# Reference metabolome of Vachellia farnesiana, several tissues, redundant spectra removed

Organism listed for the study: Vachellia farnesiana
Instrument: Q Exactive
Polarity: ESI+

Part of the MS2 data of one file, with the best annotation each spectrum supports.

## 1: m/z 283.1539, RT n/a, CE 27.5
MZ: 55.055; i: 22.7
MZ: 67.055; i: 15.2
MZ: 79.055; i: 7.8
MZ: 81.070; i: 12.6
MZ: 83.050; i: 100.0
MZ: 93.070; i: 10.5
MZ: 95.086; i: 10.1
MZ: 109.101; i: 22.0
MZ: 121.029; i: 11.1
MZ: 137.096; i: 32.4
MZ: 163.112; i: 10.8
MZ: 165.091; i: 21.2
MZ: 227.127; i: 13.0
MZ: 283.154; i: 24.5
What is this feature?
C15H23O5+; most likely C15H22O5 as [M+H]+. No structure assigned.
Fragment ions: 55.055 C4H7+; 67.055 C5H7+; 79.055 C6H7+; 81.070 C6H9+; 83.050 C5H7O+; 93.070 C7H9+ (loss of C8H14O5); 95.086 C7H11+ (loss of C8H12O5); 109.101 C8H13+ (loss of C7H10O5); 121.029 C7H5O2+ (loss of C8H18O3); 137.096 C9H13O+ (loss of C6H10O4); 163.112 C11H15O+ (loss of C4H8O4); 165.091 C10H13O2+ (loss of C5H10O3); 227.127 C12H19O4+ (loss of C3H4O); 283.154 C15H23O5+ precursor

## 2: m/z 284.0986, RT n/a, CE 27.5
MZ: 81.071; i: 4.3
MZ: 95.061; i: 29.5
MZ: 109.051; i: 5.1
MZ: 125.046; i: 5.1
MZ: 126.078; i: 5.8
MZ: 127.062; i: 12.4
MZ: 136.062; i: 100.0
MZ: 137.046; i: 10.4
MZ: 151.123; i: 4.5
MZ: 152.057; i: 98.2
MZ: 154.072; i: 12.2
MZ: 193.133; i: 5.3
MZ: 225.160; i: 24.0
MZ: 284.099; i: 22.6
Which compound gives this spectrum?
Composition C10H14N5O5+; not identified further.
Fragment ions: 81.071 C6H9+; 95.061 C5H7N2+ (loss of C5H7N3O5); 109.051 C4H5N4+ (loss of C6H9NO5); 125.046 C4H5N4O+ (loss of C6H9NO4); 127.062 C4H7N4O+ (loss of C6H7NO4); 136.062 C5H6N5+ (loss of C5H8O5); 137.046 C5H5N4O+ (loss of C5H9NO4); 152.057 C5H6N5O+ (loss of C5H8O4); 154.072 C5H8N5O+ (loss of C5H6O4); 284.099 C10H14N5O5+ precursor

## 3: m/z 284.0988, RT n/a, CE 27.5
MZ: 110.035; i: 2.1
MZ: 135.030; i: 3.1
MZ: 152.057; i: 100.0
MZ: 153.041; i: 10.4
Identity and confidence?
C10H14N5O5+; most likely C10H13N5O5 as [M+H]+. No structure assigned.
Ranked candidates for C10H13N5O5 [M+H]+: 43% Guanosine, Nc1nc2c(ncn2C2OC(CO)C(O)C2O)c(=O)[nH]1; 57% something else
Fragment ions: 152.057 C5H6N5O+ (loss of C5H8O4); 153.041 C5H5N4O2+ (loss of C5H9NO3)

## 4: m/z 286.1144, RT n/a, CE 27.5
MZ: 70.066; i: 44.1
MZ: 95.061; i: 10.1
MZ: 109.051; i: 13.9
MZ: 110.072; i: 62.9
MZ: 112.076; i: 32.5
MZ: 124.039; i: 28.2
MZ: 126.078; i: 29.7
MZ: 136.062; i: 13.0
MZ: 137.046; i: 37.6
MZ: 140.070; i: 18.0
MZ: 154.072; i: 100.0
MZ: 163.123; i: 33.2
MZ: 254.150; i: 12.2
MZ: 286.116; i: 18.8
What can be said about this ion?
C10H16N5O5+; most likely C10H15N5O5 as [M+H]+. No structure assigned.
Ranked candidates for C10H15N5O5 [M+H]+: 4% Nc1ncnc(NC2OC(CO)C(O)C2O)c1NC=O; 4% Nc1ncnc2c1NC(O)N2C1OC(CO)C(O)C1O; 3% N=C1C2N=CN(C3OC(CO)C(O)C3O)C2N=CN1O; 89% something else
Fragment ions: 70.066 C4H8N+; 95.061 C5H7N2+ (loss of C5H9N3O5); 109.051 C4H5N4+ (loss of C6H11NO5); 110.072 C5H8N3+ (loss of C5H8N2O5); 112.076 C6H10NO+ (loss of C4H6N4O4); 124.039 C6H6NO2+ (loss of C4H10N4O3); 136.062 C5H6N5+ (loss of C5H10O5); 137.046 C5H5N4O+ (loss of C5H11NO4); 140.070 C7H10NO2+ (loss of C3H6N4O3); 154.072 C5H8N5O+ (loss of C5H8O4); 286.116 C10H16N5O5+ precursor

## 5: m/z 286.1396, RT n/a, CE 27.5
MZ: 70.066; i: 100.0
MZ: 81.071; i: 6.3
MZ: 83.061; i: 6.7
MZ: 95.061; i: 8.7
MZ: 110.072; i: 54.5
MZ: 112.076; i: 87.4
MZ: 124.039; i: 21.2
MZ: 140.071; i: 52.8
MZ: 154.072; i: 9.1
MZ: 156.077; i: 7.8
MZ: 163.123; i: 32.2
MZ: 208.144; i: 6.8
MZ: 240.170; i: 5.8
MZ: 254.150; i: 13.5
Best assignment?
C12H20N3O5+; most likely C12H19N3O5 as [M+H]+. No structure assigned.
Fragment ions: 70.066 C4H8N+; 81.071 C6H9+; 83.061 C4H7N2+; 95.061 C5H7N2+ (loss of C7H13NO5); 110.072 C5H8N3+ (loss of C7H12O5); 112.076 C6H10NO+ (loss of C6H10N2O4); 124.039 C6H6NO2+ (loss of C6H14N2O3); 140.071 C7H10NO2+ (loss of C5H10N2O3); 156.077 C6H10N3O2+ (loss of C6H10O3); 163.123 C10H15N2+ (loss of C2H5NO5); 208.144 C11H18N3O+ (loss of CH2O4)

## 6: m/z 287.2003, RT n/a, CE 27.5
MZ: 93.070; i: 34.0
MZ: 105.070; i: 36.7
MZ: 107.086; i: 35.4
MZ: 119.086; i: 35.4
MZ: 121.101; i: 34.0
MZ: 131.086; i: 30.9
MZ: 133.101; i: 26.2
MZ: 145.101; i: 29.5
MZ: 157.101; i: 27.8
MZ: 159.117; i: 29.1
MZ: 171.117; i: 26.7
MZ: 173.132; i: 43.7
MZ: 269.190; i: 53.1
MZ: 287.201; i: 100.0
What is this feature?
Composition C19H27O2+; not identified further.
Fragment ions: 93.070 C7H9+ (loss of C12H18O2); 105.070 C8H9+ (loss of C11H18O2); 107.086 C8H11+ (loss of C11H16O2); 119.086 C9H11+ (loss of C10H16O2); 121.101 C9H13+ (loss of C10H14O2); 131.086 C10H11+ (loss of C9H16O2); 133.101 C10H13+ (loss of C9H14O2); 145.101 C11H13+ (loss of C8H14O2); 157.101 C12H13+ (loss of C7H14O2); 159.117 C12H15+ (loss of C7H12O2); 171.117 C13H15+ (loss of C6H12O2); 173.132 C13H17+ (loss of C6H10O2); 269.190 C19H25O+ (loss of H2O); 287.201 C19H27O2+ precursor

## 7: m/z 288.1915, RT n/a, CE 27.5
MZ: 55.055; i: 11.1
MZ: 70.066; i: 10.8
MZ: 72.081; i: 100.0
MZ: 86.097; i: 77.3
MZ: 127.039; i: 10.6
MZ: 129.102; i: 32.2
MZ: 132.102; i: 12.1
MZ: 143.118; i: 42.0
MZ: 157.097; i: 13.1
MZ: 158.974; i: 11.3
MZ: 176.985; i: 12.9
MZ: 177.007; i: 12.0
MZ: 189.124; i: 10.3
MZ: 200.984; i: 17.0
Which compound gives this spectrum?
C13H26N3O4+; most likely C13H25N3O4 as [M+H]+. No structure assigned.
Ranked candidates for C13H25N3O4 [M+H]+: 36% Val-Gly-Ile, CCC(C)C(NC(=O)CNC(=O)C(N)C(C)C)C(=O)O; 9% Val-Gly-Leu, CC(C)CC(NC(=O)CNC(=O)C(N)C(C)C)C(=O)O; 55% something else
Fragment ions: 55.055 C4H7+; 70.066 C4H8N+; 72.081 C4H10N+; 86.097 C5H12N+; 127.039 C6H7O3+ (loss of C7H19N3O); 129.102 C6H13N2O+ (loss of C7H13NO3); 132.102 C6H14NO2+ (loss of C7H12N2O2); 143.118 C7H15N2O+ (loss of C6H11NO3); 157.097 C7H13N2O2+ (loss of C6H13NO2); 189.124 C8H17N2O3+ (loss of C5H9NO)

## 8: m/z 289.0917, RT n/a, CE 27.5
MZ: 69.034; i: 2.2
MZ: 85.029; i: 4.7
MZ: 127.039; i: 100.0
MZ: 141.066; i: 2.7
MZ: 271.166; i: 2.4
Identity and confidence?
Composition C12H17O8+; not identified further.
Fragment ions: 85.029 C4H5O2+; 127.039 C6H7O3+ (loss of C6H10O5)
